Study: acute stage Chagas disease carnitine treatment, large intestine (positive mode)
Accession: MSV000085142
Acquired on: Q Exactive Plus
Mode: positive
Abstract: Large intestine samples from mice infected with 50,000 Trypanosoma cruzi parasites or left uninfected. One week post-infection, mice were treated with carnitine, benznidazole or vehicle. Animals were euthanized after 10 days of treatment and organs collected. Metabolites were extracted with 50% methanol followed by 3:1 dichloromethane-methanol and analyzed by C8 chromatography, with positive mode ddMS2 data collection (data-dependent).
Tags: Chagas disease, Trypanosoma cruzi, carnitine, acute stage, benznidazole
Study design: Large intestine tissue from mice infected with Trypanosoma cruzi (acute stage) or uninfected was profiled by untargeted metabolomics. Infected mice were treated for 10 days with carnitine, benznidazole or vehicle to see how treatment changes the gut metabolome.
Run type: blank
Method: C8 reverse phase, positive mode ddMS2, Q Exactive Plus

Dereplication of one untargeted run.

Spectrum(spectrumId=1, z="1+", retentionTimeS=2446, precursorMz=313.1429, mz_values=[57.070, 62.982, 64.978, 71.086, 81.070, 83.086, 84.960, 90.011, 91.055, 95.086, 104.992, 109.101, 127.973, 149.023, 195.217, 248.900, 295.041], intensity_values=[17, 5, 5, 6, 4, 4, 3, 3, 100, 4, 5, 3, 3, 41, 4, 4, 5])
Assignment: Ion formula C19H21O4+; adduct and structure open. Class: Benzene and substituted derivatives. Confidence 1.00.
Peak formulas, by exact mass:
  57.070 C4H9+
  71.086 C5H11+
  81.070 C6H9+
  91.055 C7H7+
  149.023 C8H5O3+

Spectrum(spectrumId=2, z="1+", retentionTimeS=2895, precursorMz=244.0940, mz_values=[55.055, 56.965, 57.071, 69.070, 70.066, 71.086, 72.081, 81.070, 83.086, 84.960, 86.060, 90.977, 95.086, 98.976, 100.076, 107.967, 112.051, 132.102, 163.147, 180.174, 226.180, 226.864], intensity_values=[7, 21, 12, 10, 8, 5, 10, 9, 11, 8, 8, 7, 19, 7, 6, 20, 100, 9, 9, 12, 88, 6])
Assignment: Ion formula C12H15NNaO3+; adduct and structure open. Another ion of the same compound would help confirm this. Confidence 0.98.
Peak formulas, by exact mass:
  55.055 C4H7+
  57.071 C4H9+
  69.070 C5H9+
  70.066 C4H8N+
  71.086 C5H11+
  72.081 C4H10N+
  81.070 C6H9+
  83.086 C6H11+
  86.060 C4H8NO+
  95.086 C7H11+
  100.076 C5H10NO+

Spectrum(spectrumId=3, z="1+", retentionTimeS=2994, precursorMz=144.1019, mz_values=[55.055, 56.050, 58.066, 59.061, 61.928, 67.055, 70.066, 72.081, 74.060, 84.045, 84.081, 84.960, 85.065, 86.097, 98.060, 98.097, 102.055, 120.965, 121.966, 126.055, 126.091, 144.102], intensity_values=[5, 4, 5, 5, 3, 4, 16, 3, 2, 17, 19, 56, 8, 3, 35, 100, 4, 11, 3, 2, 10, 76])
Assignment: Ion formula C7H14NO2+; adduct and structure open. Confidence 1.00.
Peak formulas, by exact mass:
  55.055 C4H7+
  58.066 C3H8N+
  70.066 C4H8N+
  84.045 C4H6NO+
  84.081 C5H10N+
  85.065 C5H9O+
  98.060 C5H8NO+
  98.097 C6H12N+
  126.091 C7H12NO+
  144.102 precursor

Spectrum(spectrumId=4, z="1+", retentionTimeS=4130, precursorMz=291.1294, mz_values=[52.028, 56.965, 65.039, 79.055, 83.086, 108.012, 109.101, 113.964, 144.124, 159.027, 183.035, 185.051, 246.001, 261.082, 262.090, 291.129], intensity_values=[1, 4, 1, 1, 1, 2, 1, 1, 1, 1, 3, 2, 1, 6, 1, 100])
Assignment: Ion formula C20H20P+; adduct and structure open. Class: Benzene and substituted derivatives. Confidence 0.99.
Peak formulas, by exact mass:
  108.012 C6H5P+•
  183.035 C12H8P+
  185.051 C12H10P+
  261.082 C18H14P+
  262.090 C18H15P+•
  291.129 precursor

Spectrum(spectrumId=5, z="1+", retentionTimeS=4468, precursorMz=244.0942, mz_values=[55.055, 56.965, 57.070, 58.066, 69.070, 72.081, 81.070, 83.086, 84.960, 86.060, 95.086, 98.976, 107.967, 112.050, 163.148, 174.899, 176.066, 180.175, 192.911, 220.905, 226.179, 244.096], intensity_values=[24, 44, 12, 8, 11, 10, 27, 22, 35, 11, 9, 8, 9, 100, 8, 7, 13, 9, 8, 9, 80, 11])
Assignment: Ion formula C12H15NNaO3+; adduct and structure open. Another ion of the same compound would help confirm this. Confidence 0.98.
Peak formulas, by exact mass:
  55.055 C4H7+
  57.070 C4H9+
  58.066 C3H8N+
  69.070 C5H9+
  72.081 C4H10N+
  81.070 C6H9+
  83.086 C6H11+
  86.060 C4H8NO+
  95.086 C7H11+
  244.096 precursor

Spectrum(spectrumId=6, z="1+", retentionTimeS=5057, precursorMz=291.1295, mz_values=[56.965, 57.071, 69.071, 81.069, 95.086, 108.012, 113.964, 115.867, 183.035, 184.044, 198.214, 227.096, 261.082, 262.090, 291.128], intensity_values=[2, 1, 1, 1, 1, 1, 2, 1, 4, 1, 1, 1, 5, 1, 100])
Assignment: Ion formula C20H20P+; adduct and structure open. Confidence 0.99.
Peak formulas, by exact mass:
  108.012 C6H5P+•
  183.035 C12H8P+
  184.044 C12H9P+•
  261.082 C18H14P+
  262.090 C18H15P+•
  291.128 precursor
